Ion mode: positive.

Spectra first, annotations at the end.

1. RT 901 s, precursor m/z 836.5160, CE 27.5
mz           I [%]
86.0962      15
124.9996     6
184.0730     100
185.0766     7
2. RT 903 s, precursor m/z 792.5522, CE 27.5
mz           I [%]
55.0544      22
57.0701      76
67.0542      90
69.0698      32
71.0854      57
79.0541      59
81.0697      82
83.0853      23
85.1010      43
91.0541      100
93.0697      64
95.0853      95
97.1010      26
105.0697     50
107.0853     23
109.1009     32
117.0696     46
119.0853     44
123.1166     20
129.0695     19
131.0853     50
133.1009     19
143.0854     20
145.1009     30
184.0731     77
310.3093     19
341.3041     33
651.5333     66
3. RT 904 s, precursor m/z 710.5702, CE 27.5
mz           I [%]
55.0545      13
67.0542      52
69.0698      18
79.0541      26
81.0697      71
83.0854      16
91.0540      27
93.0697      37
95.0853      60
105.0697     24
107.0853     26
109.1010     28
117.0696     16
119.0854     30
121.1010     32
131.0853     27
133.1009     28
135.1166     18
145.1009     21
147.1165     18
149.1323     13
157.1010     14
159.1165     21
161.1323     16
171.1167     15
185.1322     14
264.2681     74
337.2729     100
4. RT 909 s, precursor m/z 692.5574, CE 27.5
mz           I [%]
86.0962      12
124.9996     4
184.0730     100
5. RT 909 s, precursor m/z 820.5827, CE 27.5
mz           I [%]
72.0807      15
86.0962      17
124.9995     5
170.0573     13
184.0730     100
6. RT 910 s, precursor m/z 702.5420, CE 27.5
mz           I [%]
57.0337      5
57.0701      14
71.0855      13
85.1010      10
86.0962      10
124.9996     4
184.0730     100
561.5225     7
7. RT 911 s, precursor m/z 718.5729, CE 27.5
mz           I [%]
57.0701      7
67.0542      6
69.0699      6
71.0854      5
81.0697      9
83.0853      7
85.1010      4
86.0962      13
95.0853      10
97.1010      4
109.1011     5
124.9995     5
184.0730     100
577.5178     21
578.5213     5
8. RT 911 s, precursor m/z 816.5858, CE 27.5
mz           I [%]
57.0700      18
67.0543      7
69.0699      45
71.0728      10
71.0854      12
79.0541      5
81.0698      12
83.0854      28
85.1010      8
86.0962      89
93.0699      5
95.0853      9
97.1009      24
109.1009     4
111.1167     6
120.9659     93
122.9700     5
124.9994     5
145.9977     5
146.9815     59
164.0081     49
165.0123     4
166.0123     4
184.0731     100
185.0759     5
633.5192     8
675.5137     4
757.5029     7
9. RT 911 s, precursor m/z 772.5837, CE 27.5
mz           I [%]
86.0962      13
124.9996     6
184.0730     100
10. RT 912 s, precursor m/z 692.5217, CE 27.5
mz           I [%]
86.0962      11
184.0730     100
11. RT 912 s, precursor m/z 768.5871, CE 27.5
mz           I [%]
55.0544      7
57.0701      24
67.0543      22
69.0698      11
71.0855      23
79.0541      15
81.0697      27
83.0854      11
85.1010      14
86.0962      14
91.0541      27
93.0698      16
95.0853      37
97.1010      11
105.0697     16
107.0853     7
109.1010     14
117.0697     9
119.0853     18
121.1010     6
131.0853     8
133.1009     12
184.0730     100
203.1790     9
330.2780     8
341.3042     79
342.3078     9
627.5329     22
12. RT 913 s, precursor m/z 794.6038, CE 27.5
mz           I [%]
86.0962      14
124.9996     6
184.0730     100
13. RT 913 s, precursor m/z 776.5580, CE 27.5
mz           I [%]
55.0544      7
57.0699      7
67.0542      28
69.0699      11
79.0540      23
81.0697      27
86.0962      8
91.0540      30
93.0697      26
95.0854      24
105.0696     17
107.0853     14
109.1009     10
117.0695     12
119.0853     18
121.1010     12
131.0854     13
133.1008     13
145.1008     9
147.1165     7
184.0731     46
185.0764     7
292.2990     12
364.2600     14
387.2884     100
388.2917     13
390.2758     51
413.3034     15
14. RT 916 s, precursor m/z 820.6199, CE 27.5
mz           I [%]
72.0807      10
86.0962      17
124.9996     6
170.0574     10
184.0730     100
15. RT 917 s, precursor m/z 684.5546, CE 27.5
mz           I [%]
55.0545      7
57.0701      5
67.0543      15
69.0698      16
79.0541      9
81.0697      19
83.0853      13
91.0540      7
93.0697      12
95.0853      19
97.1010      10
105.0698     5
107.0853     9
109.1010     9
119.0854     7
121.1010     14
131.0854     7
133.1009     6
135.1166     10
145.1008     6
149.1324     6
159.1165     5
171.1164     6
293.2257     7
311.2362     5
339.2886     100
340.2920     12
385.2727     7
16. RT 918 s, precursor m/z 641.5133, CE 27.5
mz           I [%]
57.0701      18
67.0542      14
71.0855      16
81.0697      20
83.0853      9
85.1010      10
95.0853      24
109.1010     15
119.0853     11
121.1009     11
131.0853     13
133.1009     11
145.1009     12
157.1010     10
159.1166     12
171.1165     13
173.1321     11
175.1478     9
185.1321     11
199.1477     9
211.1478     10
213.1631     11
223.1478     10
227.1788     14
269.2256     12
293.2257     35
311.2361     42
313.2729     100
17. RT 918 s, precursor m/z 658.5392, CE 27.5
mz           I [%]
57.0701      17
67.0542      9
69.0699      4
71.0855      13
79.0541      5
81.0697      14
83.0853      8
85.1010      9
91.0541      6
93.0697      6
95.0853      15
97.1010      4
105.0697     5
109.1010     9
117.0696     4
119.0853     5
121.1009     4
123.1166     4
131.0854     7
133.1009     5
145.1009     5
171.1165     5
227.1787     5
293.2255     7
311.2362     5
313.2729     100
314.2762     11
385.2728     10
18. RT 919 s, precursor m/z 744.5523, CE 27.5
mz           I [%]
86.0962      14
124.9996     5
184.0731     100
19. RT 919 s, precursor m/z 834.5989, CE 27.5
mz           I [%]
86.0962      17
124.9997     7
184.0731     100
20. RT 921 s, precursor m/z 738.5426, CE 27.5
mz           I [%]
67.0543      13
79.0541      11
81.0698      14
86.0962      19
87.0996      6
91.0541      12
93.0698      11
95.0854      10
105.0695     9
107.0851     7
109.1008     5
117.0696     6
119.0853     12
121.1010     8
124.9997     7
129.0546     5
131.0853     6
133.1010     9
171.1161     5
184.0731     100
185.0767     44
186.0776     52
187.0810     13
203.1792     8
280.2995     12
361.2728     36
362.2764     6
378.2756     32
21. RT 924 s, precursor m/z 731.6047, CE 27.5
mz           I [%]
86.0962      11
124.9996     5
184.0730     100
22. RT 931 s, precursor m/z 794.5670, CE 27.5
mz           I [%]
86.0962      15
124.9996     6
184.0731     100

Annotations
1 (836.5160): Unassigned.
2 (792.5522): The ion is C45H79NO8P+.
Assigned peaks: 55.0544 C4H7+ | 57.0701 C4H9+ | 67.0542 C5H7+ | 69.0698 C5H9+ | 71.0854 C5H11+ | 79.0541 C6H7+ | 81.0697 C6H9+ | 83.0853 C6H11+ | 85.1010 C6H13+ | 91.0541 C7H7+ | 93.0697 C7H9+ | 95.0853 C7H11+ | 97.1010 C7H13+ | 105.0697 C8H9+ | 107.0853 C8H11+ | 109.1009 C8H13+ | 117.0696 C9H9+ | 119.0853 C9H11+ | 123.1166 C9H15+ | 129.0695 C10H9+ | 131.0853 C10H11+ | 133.1009 C10H13+ | 143.0854 C11H11+ | 145.1009 C11H13+ | 310.3093 C20H40NO+ | 341.3041 C21H41O3+ | 651.5333 C43H71O4+
3 (710.5702): The ion is C45H76NO5+.
Assigned peaks: 55.0545 C4H7+ | 67.0542 C5H7+ | 69.0698 C5H9+ | 79.0541 C6H7+ | 81.0697 C6H9+ | 83.0854 C6H11+ | 91.0540 C7H7+ | 93.0697 C7H9+ | 95.0853 C7H11+ | 105.0697 C8H9+ | 107.0853 C8H11+ | 109.1010 C8H13+ | 117.0696 C9H9+ | 119.0854 C9H11+ | 121.1010 C9H13+ | 131.0853 C10H11+ | 133.1009 C10H13+ | 135.1166 C10H15+ | 145.1009 C11H13+ | 147.1165 C11H15+ | 149.1323 C11H17+ | 157.1010 C12H13+ | 159.1165 C12H15+ | 161.1323 C12H17+ | 171.1167 C13H15+ | 185.1322 C14H17+ | 264.2681 C18H34N+ | 337.2729 C21H37O3+
4 (692.5574): [M+H]+ of PC O-30:0, C38H78NO7P (rule-based lipid annotation).
Assigned peaks: 86.0962 C5H12N+ | 124.9996 C2H6O4P+
5 (820.5827): The ion is C47H83NO8P+. Likely class: Glycerophospholipids.
Assigned peaks: 72.0807 C4H10N+ | 86.0962 C5H12N+ | 124.9995 C2H6O4P+ | 170.0573 C4H13NO4P+
6 (702.5420): The ion is C39H77NO7P+. Likely class: Glycerophospholipids.
Assigned peaks: 57.0337 C3H5O+ | 57.0701 C4H9+ | 71.0855 C5H11+ | 85.1010 C6H13+ | 86.0962 C5H12N+ | 124.9996 C2H6O4P+ | 561.5225 C37H69O3+
7 (718.5729): ether phosphatidylcholine; PC O-32:1; C40H80NO7P; [M+H]+.
Assigned peaks: 57.0701 C4H9+ | 67.0542 C5H7+ | 69.0699 C5H9+ | 71.0854 C5H11+ | 81.0697 C6H9+ | 83.0853 C6H11+ | 85.1010 C6H13+ | 86.0962 C5H12N+ | 95.0853 C7H11+ | 97.1010 C7H13+ | 109.1011 C8H13+ | 124.9995 C2H6O4P+ | 577.5178 C37H69O4+
8 (816.5858): The ion is C46H84NNaO7P+. Likely class: Glycerophospholipids. This ion alone may not settle the call.
Assigned peaks: 57.0700 C4H9+ | 67.0543 C5H7+ | 69.0699 C5H9+ | 71.0854 C5H11+ | 79.0541 C6H7+ | 81.0698 C6H9+ | 83.0854 C6H11+ | 85.1010 C6H13+ | 86.0962 C5H12N+ | 93.0699 C7H9+ | 95.0853 C7H11+ | 97.1009 C7H13+ | 109.1009 C8H13+ | 111.1167 C8H15+ | 145.9977 C2H6NNaO3P+ | 146.9815 C2H5NaO4P+ | 164.0081 C2H8NNaO4P+
9 (772.5837): The ion is C43H83NO8P+. Likely class: Glycerophospholipids.
Assigned peaks: 86.0962 C5H12N+ | 124.9996 C2H6O4P+
10 (692.5217): Level 3: PC 29:0 | C37H74NO8P | [M+H]+.
Assigned peaks: 86.0962 C5H12N+
11 (768.5871): ether phosphatidylcholine; PC O-36:4; C44H82NO7P; [M+H]+. Only the total of carbons and double bonds is known.
Assigned peaks: 55.0544 C4H7+ | 57.0701 C4H9+ | 67.0543 C5H7+ | 69.0698 C5H9+ | 71.0855 C5H11+ | 79.0541 C6H7+ | 81.0697 C6H9+ | 83.0854 C6H11+ | 85.1010 C6H13+ | 86.0962 C5H12N+ | 91.0541 C7H7+ | 93.0698 C7H9+ | 95.0853 C7H11+ | 97.1010 C7H13+ | 105.0697 C8H9+ | 107.0853 C8H11+ | 109.1010 C8H13+ | 117.0697 C9H9+ | 119.0853 C9H11+ | 121.1010 C9H13+ | 131.0853 C10H11+ | 133.1009 C10H13+ | 203.1790 C15H23+ | 330.2780 C22H36NO+ | 341.3042 C21H41O3+ | 627.5329 C41H71O4+
12 (794.6038): ether phosphatidylcholine; PC O-38:5; C46H84NO7P; [M+H]+. Only the total of carbons and double bonds is known.
Assigned peaks: 86.0962 C5H12N+ | 124.9996 C2H6O4P+
13 (776.5580): The ion is C45H79NO7P+. Likely class: Glycerophospholipids.
Assigned peaks: 55.0544 C4H7+ | 57.0699 C4H9+ | 67.0542 C5H7+ | 69.0699 C5H9+ | 79.0540 C6H7+ | 81.0697 C6H9+ | 86.0962 C5H12N+ | 91.0540 C7H7+ | 93.0697 C7H9+ | 95.0854 C7H11+ | 105.0696 C8H9+ | 107.0853 C8H11+ | 109.1009 C8H13+ | 117.0695 C9H9+ | 119.0853 C9H11+ | 121.1010 C9H13+ | 131.0854 C10H11+ | 133.1008 C10H13+ | 145.1008 C11H13+ | 147.1165 C11H15+ | 292.2990 C20H38N+ | 364.2600 C18H39NO4P+ | 387.2884 C25H39O3+ | 390.2758 C20H41NO4P+ | 413.3034 C27H41O3+
14 (820.6199): Lipid: PC O-40:6 (C48H86NO7P, [M+H]+).
Assigned peaks: 72.0807 C4H10N+ | 86.0962 C5H12N+ | 124.9996 C2H6O4P+ | 170.0574 C4H13NO4P+
15 (684.5546): Tentative composition C43H74NO5+.
Assigned peaks: 55.0545 C4H7+ | 57.0701 C4H9+ | 67.0543 C5H7+ | 69.0698 C5H9+ | 79.0541 C6H7+ | 81.0697 C6H9+ | 83.0853 C6H11+ | 91.0540 C7H7+ | 93.0697 C7H9+ | 95.0853 C7H11+ | 97.1010 C7H13+ | 105.0698 C8H9+ | 107.0853 C8H11+ | 109.1010 C8H13+ | 119.0854 C9H11+ | 121.1010 C9H13+ | 131.0854 C10H11+ | 133.1009 C10H13+ | 135.1166 C10H15+ | 145.1008 C11H13+ | 149.1324 C11H17+ | 159.1165 C12H15+ | 171.1164 C13H15+ | 293.2257 C22H29+ | 311.2362 C22H31O+ | 339.2886 C21H39O3+ | 385.2727 C25H37O3+
16 (641.5133): Tentative composition C41H69O5+.
Assigned peaks: 57.0701 C4H9+ | 67.0542 C5H7+ | 71.0855 C5H11+ | 81.0697 C6H9+ | 83.0853 C6H11+ | 85.1010 C6H13+ | 95.0853 C7H11+ | 109.1010 C8H13+ | 119.0853 C9H11+ | 121.1009 C9H13+ | 131.0853 C10H11+ | 133.1009 C10H13+ | 145.1009 C11H13+ | 157.1010 C12H13+ | 159.1166 C12H15+ | 171.1165 C13H15+ | 173.1321 C13H17+ | 175.1478 C13H19+ | 185.1321 C14H17+ | 199.1477 C15H19+ | 211.1478 C16H19+ | 213.1631 C16H21+ | 223.1478 C17H19+ | 227.1788 C17H23+ | 269.2256 C20H29+ | 293.2257 C22H29+ | 311.2361 C22H31O+ | 313.2729 C19H37O3+
17 (658.5392): C41H72NO5+; most likely C41H68O5 as [M+NH4]+. No structure assigned.
Assigned peaks: 57.0701 C4H9+ | 67.0542 C5H7+ | 69.0699 C5H9+ | 71.0855 C5H11+ | 79.0541 C6H7+ | 81.0697 C6H9+ | 83.0853 C6H11+ | 85.1010 C6H13+ | 91.0541 C7H7+ | 93.0697 C7H9+ | 95.0853 C7H11+ | 97.1010 C7H13+ | 105.0697 C8H9+ | 109.1010 C8H13+ | 117.0696 C9H9+ | 119.0853 C9H11+ | 121.1009 C9H13+ | 123.1166 C9H15+ | 131.0854 C10H11+ | 133.1009 C10H13+ | 145.1009 C11H13+ | 171.1165 C13H15+ | 227.1787 C17H23+ | 293.2255 C22H29+ | 311.2362 C22H31O+ | 313.2729 C19H37O3+ | 385.2728 C25H37O3+
18 (744.5523): The ion is C41H79NO8P+. Likely class: Glycerophospholipids.
Assigned peaks: 86.0962 C5H12N+ | 124.9996 C2H6O4P+
19 (834.5989): Fragments are those of a phosphatidylcholine. Mass fits PC 40:6, C48H84NO8P, as [M+H]+.
Assigned peaks: 86.0962 C5H12N+ | 124.9997 C2H6O4P+
20 (738.5426): [M+H]+ of PC O-34:5, C42H76NO7P (rule-based lipid annotation).
Assigned peaks: 67.0543 C5H7+ | 79.0541 C6H7+ | 81.0698 C6H9+ | 86.0962 C5H12N+ | 91.0541 C7H7+ | 93.0698 C7H9+ | 95.0854 C7H11+ | 105.0695 C8H9+ | 107.0851 C8H11+ | 109.1008 C8H13+ | 117.0696 C9H9+ | 119.0853 C9H11+ | 121.1010 C9H13+ | 124.9997 C2H6O4P+ | 129.0546 C6H9O3+ | 131.0853 C10H11+ | 133.1010 C10H13+ | 171.1161 C13H15+ | 203.1792 C15H23+ | 280.2995 C19H38N+ | 361.2728 C23H37O3+ | 378.2756 C19H41NO4P+
21 (731.6047): Lipid: SM 36:1;O2 (C41H83N2O6P, [M+H]+). Only the total of carbons and double bonds is known.
Assigned peaks: 86.0962 C5H12N+ | 124.9996 C2H6O4P+
22 (794.5670): The ion is C45H81NO8P+. Likely class: Glycerophospholipids.
Assigned peaks: 86.0962 C5H12N+ | 124.9996 C2H6O4P+
